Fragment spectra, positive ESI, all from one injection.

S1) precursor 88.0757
vs (over 70%): 88.0756 [C4H10NO+ precursor]. s (30 to 70%): 70.0651 [C4H8N+]. w (up to 10%): 60.0445	70.0288	72.9981	86.0065.
Interpretation: Likely formula C4H9NO ([M+H]+, ion C4H10NO+). RT = 203 s.
Structure candidates for C4H9NO [M+H]+, most likely first: 3-iminobutan-2-ol, CC(=N)C(C)O, p=6% | 4-iminobutan-2-ol, CC(O)CC=N, p=6% | 4-iminobutan-1-ol, N=CCCCO, p=5% | something else, p=83%

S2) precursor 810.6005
vs (over 70%): 184.0732 [C5H15NO4P+]. s (30 to 70%): 86.0963 [C5H12N+]. m (10 to 30%): 124.9997 [C2H6O4P+]. w (up to 10%): 60.0809 [C3H10N+]	185.0767.
Interpretation: Lipid: PC 38:4 (C46H84NO8P, [M+H]+). RT = 197 s

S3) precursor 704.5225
vs (over 70%): 184.0732 [C5H15NO4P+]. m (10 to 30%): 86.0963 [C5H12N+]	124.9997 [C2H6O4P+]. w (up to 10%): 60.0810 [C3H10N+]	185.0768.
Interpretation: Lipid: PC 30:1 (C38H74NO8P, [M+H]+). Only the total of carbons and double bonds is known. RT = 198 s

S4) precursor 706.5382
vs (over 70%): 184.0731 [C5H15NO4P+]. m (10 to 30%): 86.0963 [C5H12N+]	124.9997 [C2H6O4P+]. w (up to 10%): 60.0809 [C3H10N+].
Interpretation: Level 3: PC 30:0 | C38H76NO8P | [M+H]+. Only the total of carbons and double bonds is known. RT = 196 s

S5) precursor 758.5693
vs (over 70%): 184.0732 [C5H15NO4P+]. m (10 to 30%): 86.0963 [C5H12N+]	124.9997 [C2H6O4P+]. w (up to 10%): 60.0809 [C3H10N+].
Interpretation: [M+H]+ of PC 34:2, C42H80NO8P (rule-based lipid annotation). Only the total of carbons and double bonds is known. RT = 197 s

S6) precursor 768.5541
vs (over 70%): 57.0700 [C4H9+]	71.0855 [C5H11+]	81.0698 [C6H9+]	91.0541 [C7H7+]	95.0854 [C7H11+]. s (30 to 70%): 67.0542 [C5H7+]	69.0699 [C5H9+]	79.0541 [C6H7+]	83.0854 [C6H11+]	85.1011 [C6H13+]	93.0698 [C7H9+]	105.0698 [C8H9+]	109.1010 [C8H13+]	119.0854 [C9H11+]. m (10 to 30%): 55.0545 [C4H7+]	97.1011 [C7H13+]	133.1010 [C10H13+]	341.3046 [C21H41O3+].
Interpretation: The ion is C43H79NO8P+. RT = 170 s

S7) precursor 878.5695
vs (over 70%): 184.0732 [C5H15NO4P+]. s (30 to 70%): 86.0963 [C5H12N+]. m (10 to 30%): 124.9997 [C2H6O4P+].
Interpretation: Lipid: PC 44:12 (C52H80NO8P, [M+H]+). Only the total of carbons and double bonds is known. RT = 198 s

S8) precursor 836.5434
vs (over 70%): 184.0732 [C5H15NO4P+]. s (30 to 70%): 67.0543 [C5H7+]	71.0855 [C5H11+]	79.0542 [C6H7+]	81.0698 [C6H9+]	86.0963 [C5H12N+]	91.0541 [C7H7+]	93.0698 [C7H9+]	95.0854 [C7H11+]. m (10 to 30%): 69.0699 [C5H9+]	85.1011 [C6H13+]	105.0698 [C8H9+]	109.1011 [C8H13+]	117.0697 [C9H9+]	119.0855 [C9H11+]	124.9998 [C2H6O4P+]	131.0855 [C10H11+]	185.0768.
Interpretation: Likely formula C46H78NO10P ([M+H]+, ion C46H79NO10P+). Class: Glycerophospholipids. RT = 182 s

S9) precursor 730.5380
vs (over 70%): 184.0731 [C5H15NO4P+]. m (10 to 30%): 86.0963 [C5H12N+]	124.9997 [C2H6O4P+]. w (up to 10%): 60.0809 [C3H10N+].
Interpretation: PC 32:2, C40H76NO8P, [M+H]+; phosphatidylcholine by its class-specific fragments. RT = 197 s

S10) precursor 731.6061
vs (over 70%): 184.0731 [C5H15NO4P+]. m (10 to 30%): 86.0963 [C5H12N+]	124.9997 [C2H6O4P+]. w (up to 10%): 60.0809 [C3H10N+].
Interpretation: Lipid: SM 36:1;O2 (C41H83N2O6P, [M+H]+). RT = 200 s

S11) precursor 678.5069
vs (over 70%): 184.0732 [C5H15NO4P+]. m (10 to 30%): 86.0963 [C5H12N+]	124.9997 [C2H6O4P+]. w (up to 10%): 60.0809 [C3H10N+].
Interpretation: PC 28:0, C36H72NO8P, [M+H]+; phosphatidylcholine by its class-specific fragments. Sum composition; the individual chains are not resolved. RT = 198 s

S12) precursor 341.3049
vs (over 70%): 57.0701 [C4H9+]	71.0855 [C5H11+]. s (30 to 70%): 85.1011 [C6H13+]	95.0854 [C7H11+]. m (10 to 30%): 55.0545 [C4H7+]	57.0337 [C3H5O+]	67.0543 [C5H7+]	69.0699 [C5H9+]	81.0698 [C6H9+]	83.0854 [C6H11+]	97.1011 [C7H13+]	109.1011 [C8H13+]. w (up to 10%): 89.0597	103.0752 [C5H11O2+]	111.1167	123.1167 [C9H15+]	341.3054 [C21H41O3+ precursor].
Interpretation: The ion is C21H41O3+. Class: Glycerolipids. RT = 178 s

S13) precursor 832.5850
vs (over 70%): 184.0732 [C5H15NO4P+]. s (30 to 70%): 86.0963 [C5H12N+]. m (10 to 30%): 124.9997 [C2H6O4P+]. w (up to 10%): 60.0809 [C3H10N+].
Interpretation: Level 3: PC 40:7 | C48H82NO8P | [M+H]+. Sum composition; the individual chains are not resolved. RT = 198 s

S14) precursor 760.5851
vs (over 70%): 184.0730 [C5H15NO4P+]. m (10 to 30%): 86.0963 [C5H12N+]	124.9996 [C2H6O4P+]. w (up to 10%): 60.0809 [C3H10N+]	185.0765.
Interpretation: Fragments are those of a phosphatidylcholine. Mass fits PC 34:1, C42H82NO8P, as [M+H]+. Only the total of carbons and double bonds is known. RT = 179 s

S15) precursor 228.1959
vs (over 70%): 95.0854 [C7H11+]. s (30 to 70%): 67.0543 [C5H7+]	81.0698 [C6H9+]	83.0854 [C6H11+]	109.1010 [C8H13+]. m (10 to 30%): 55.0544 [C4H7+]	69.0699 [C5H9+]	97.1011 [C7H13+]	133.1013 [C10H13+]	175.1481 [C13H19+]. w (up to 10%): 57.0701 [C4H9+]	79.0541 [C6H7+]	85.0647 [C5H9O+]	93.0698 [C7H9+]	97.0646 [C6H9O+]	107.0854 [C8H11+]	119.0854 [C9H11+]	123.1168 [C9H15+].
Interpretation: The ion is C13H26NO2+. Class: Fatty Acyls. RT = 159 s

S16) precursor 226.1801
vs (over 70%): 81.0698 [C6H9+]	95.0854 [C7H11+]. s (30 to 70%): 67.0543	69.0699	83.0854 [C6H11+]	93.0698 [C7H9+]	107.0854 [C8H11+]	121.1011 [C9H13+]	131.0855 [C10H11+]	173.1323 [C13H17+]. m (10 to 30%): 55.0545	57.0701	79.0542 [C6H7+]	97.0647 [C6H9O+]	97.1012 [C7H13+]	109.1011 [C8H13+]	149.0121	180.1749 [C12H22N+].
Interpretation: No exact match. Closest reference: Brassylic acid, O=C(O)CCCCCCCCCCCC(=O)O ([M+H-H2O]+ 227.1642), shifted by -0.9840 (+HN -O). Ion formula C13H24NO2+. The link is tentative. RT = 153 s

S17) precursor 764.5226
vs (over 70%): 57.0701 [C4H9+]	67.0543 [C5H7+]	71.0855 [C5H11+]	81.0699 [C6H9+]	91.0542 [C7H7+]	95.0855 [C7H11+]. s (30 to 70%): 69.0699 [C5H9+]	79.0542 [C6H7+]	85.1011 [C6H13+]	93.0698 [C7H9+]	105.0698 [C8H9+]	109.1011 [C8H13+]	117.0698 [C9H9+]	119.0855 [C9H11+]	131.0855 [C10H11+]. m (10 to 30%): 83.0855 [C6H11+]	107.0854 [C8H11+]	184.0733 [C5H15NO4P+].
Interpretation: Lipid PE 38:6 (C43H74NO8P, [M+H]+); chains and positions are not fixed. RT = 159 s

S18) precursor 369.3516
vs (over 70%): 95.0854 [C7H11+]	109.1011 [C8H13+]	147.1167 [C11H15+]. s (30 to 70%): 81.0698 [C6H9+]	83.0855 [C6H11+]	135.1167 [C10H15+]	161.1324 [C12H17+]. m (10 to 30%): 67.0543 [C5H7+]	69.0699 [C5H9+]	93.0699 [C7H9+]	105.0698 [C8H9+]	107.0854 [C8H11+]	119.0855 [C9H11+]	121.1011 [C9H13+]	123.1167 [C9H15+]	133.1011 [C10H13+]	149.1324 [C11H17+]	175.1481 [C13H19+].
Interpretation: The ion is C27H45+. Class: Steroids and steroid derivatives. May be an in-source fragment. RT = 156 s

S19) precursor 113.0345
vs (over 70%): 113.0344 [C4H5N2O2+ precursor]. s (30 to 70%): 70.0287 [C3H4NO+]. m (10 to 30%): 72.9371	96.0079 [C4H2NO2+]. w (up to 10%): 89.0017	90.9475	95.0236 [C4H3N2O+]	98.0073.
Interpretation: Neutral formula C4H4N2O2 ([M+H]+); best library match Uracil, SMILES O=c1cc[nH]c(=O)[nH]1. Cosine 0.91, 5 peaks. RT = 204 s

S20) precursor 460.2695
vs (over 70%): 119.0855 [C9H11+]. s (30 to 70%): 135.0803 [C9H11O+]. m (10 to 30%): 107.0854 [C8H11+]. w (up to 10%): 69.0335 [C4H5O+]	120.0888	129.0543.
Interpretation: Precursor ion composition C26H38NO6+; no structure assigned. RT = 164 s

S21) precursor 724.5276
vs (over 70%): 67.0543 [C5H7+]	79.0542 [C6H7+]	81.0698 [C6H9+]	91.0542 [C7H7+]	93.0698 [C7H9+]	95.0854 [C7H11+]	266.2841 [C18H36N+]. s (30 to 70%): 55.0545 [C4H7+]	69.0699 [C5H9+]	105.0698 [C8H9+]	107.0854 [C8H11+]	119.0855 [C9H11+]	121.1011 [C9H13+]	133.1010 [C10H13+]. m (10 to 30%): 57.0337 [C3H5O+]	97.0648 [C6H9O+]	109.1012 [C8H13+]	131.0854 [C10H11+].
Interpretation: The ion is C41H75NO7P+. Class: Glycerophospholipids. RT = 174 s

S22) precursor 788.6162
vs (over 70%): 184.0731 [C5H15NO4P+]. m (10 to 30%): 86.0963 [C5H12N+]	124.9997 [C2H6O4P+]. w (up to 10%): 60.0809 [C3H10N+]	185.0766.
Interpretation: [M+H]+ of PC 36:1, C44H86NO8P (rule-based lipid annotation). Sum composition; the individual chains are not resolved. RT = 197 s

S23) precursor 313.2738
vs (over 70%): 57.0701 [C4H9+]	71.0855 [C5H11+]. s (30 to 70%): 85.1011 [C6H13+]	95.0854 [C7H11+]. m (10 to 30%): 57.0337 [C3H5O+]	67.0542 [C5H7+]	69.0699 [C5H9+]	81.0698 [C6H9+]	83.0855 [C6H11+]	109.1010 [C8H13+]. w (up to 10%): 55.0545 [C4H7+]	88.0755	89.0595	91.0541 [C7H7+]	97.1010 [C7H13+]	103.0753 [C5H11O2+]	123.1171	313.2726 [C19H37O3+ precursor].
Interpretation: The ion is C19H37O3+. Class: Glycerolipids. RT = 164 s

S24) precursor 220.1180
vs (over 70%): 90.0549 [C3H8NO2+]. m (10 to 30%): 72.0443 [C3H6NO+]	85.0647 [C5H9O+]	98.0236 [C4H4NO2+]	103.0753 [C5H11O2+ from *C(O)C(C)(C)CO]	116.0341 [C4H6NO3+ from *C(=O)NCCC(=O)O]	124.0755 [C7H10NO+]	142.0861 [C7H12NO2+]	184.0968 [C9H14NO3+]	202.1070 [C9H16NO4+]. w (up to 10%): 57.0701 [C4H9+]	59.0493 [C3H7O+]	67.0542 [C5H7+]	69.0699 [C5H9+]	73.0283 [C3H5O2+]	95.0491 [C6H7O+]	100.0391 [C4H6NO2+]	149.0119.
Interpretation: Neutral formula C9H17NO5 ([M+H]+); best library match pantothenic acid, SMILES C(CNC(=O)C(O)C(C)(C)CO)C(=O)O. A positional isomer or stereoisomer could give the same spectrum. (Organic oxygen compounds > Organooxygen compounds). RT = 172 s

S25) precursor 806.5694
vs (over 70%): 184.0731 [C5H15NO4P+]. s (30 to 70%): 86.0963 [C5H12N+]. m (10 to 30%): 124.9997 [C2H6O4P+]. w (up to 10%): 60.0809 [C3H10N+].
Interpretation: PC 38:6, C46H80NO8P, [M+H]+; phosphatidylcholine by its class-specific fragments. RT = 196 s

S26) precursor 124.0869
vs (over 70%): 124.0867 [C6H10N3+ precursor]. m (10 to 30%): 69.0446 [C3H5N2+]. w (up to 10%): 83.0602 [C4H7N2+]	84.0442.
Interpretation: The ion is C6H10N3+. RT = 204 s

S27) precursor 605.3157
vs (over 70%): 57.0701 [C4H9+]	223.0517 [C11H12O3P+]	279.1143 [C15H20O3P+]. s (30 to 70%): 147.1168 [C11H15+]. m (10 to 30%): 67.0543 [C5H7+]	69.0699	71.0856	81.0698	95.0855	147.0205 [C5H8O3P+]	159.0804 [C11H11O+]	215.1431 [C15H19O+]	241.0624	271.2054 [C19H27O+]. w (up to 10%): 55.0545 [C4H7+]	83.0855	159.0207 [C6H8O3P+]	165.0312.
Interpretation: Formula C33H50O6P2, ion [M+H]+. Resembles Bis (2,4-di-tert-butylphenyl) pentaerythritol diphosphite (c1cc(C(C)(C)C)cc(C(C)(C)C)c1OP1OCC2(CO1)COP(Oc1ccc(C(C)(C)C)cc1C(C)(C)C)OC2) but not peak for peak; possibly an isomer. RT = 153 s

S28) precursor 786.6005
vs (over 70%): 184.0731 [C5H15NO4P+]. m (10 to 30%): 86.0963 [C5H12N+]	124.9997 [C2H6O4P+]. w (up to 10%): 60.0809 [C3H10N+]	185.0767.
Interpretation: PC 36:2, C44H84NO8P, [M+H]+; phosphatidylcholine by its class-specific fragments. Only the total of carbons and double bonds is known. RT = 197 s

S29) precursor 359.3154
vs (over 70%): 57.0701 [C4H9+]	71.0855 [C5H11+]. s (30 to 70%): 81.0699 [C6H9+]	85.1011 [C6H13+]	95.0855 [C7H11+]. m (10 to 30%): 55.0545 [C4H7+]	67.0543 [C5H7+]	69.0699 [C5H9+]	83.0855 [C6H11+]	97.1011 [C7H13+]	109.1010 [C8H13+]. w (up to 10%): 57.0338 [C3H5O+]	75.0441 [C3H7O2+]	111.1167 [C8H15+]	123.1169 [C9H15+]	217.0424.
Interpretation: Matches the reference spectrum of MG 18:0: C21H42O4, ion [M+H]+. Belongs to monoacylglycerol. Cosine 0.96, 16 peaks. RT = 167 s

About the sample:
Organism or sample type: Mus musculus
Preparation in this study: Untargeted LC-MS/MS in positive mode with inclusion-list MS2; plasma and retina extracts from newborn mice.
This injection: material: retina; method: positive mode LC-MS/MS
Dataset: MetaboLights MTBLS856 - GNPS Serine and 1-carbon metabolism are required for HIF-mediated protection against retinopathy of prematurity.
